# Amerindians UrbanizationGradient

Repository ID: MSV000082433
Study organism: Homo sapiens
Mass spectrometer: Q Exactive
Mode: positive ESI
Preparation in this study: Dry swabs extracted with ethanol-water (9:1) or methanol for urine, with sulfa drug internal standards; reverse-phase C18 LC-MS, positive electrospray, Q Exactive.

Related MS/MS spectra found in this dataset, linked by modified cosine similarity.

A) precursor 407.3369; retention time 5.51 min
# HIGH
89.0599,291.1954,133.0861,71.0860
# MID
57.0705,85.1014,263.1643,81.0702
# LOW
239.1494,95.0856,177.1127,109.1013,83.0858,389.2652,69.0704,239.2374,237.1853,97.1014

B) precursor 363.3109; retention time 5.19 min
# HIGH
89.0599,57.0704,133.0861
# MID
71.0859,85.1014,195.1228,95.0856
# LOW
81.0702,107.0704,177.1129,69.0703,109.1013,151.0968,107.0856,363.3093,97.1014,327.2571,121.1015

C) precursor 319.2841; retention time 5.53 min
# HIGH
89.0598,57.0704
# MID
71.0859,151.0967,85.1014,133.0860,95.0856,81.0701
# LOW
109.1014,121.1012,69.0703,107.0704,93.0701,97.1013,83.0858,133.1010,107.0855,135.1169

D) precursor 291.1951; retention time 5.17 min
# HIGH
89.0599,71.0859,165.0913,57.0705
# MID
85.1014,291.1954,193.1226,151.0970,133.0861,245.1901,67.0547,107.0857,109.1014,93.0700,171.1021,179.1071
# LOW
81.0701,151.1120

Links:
B - C: 44.0268 (+C2H4O)
A - C: 88.0528 (+C4H8O2)
C - D: 28.0890 (+H12O)

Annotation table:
C: Formula C18H38O4, ion [M+H]+. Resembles Triethylene Glycol Monododecyl Ether (CCCCCCCCCCCCOCCOCCOCCO) but not peak for peak; possibly an isomer. Chain, branch and double-bond positions are not determined.
B: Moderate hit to 3,6,9,12-Tetraoxatetracosan-1-ol, CCCCCCCCCCCCOCCOCCOCCOCCO; C20H42O5 as [M+H]+. The formula is firmer than the structure. Chain, branch and double-bond positions are not determined.
A: Ion formula C22H47O6+; adduct and structure open. Likely class: Organooxygen compounds.
D: Ion formula C18H27O3+; adduct and structure open.
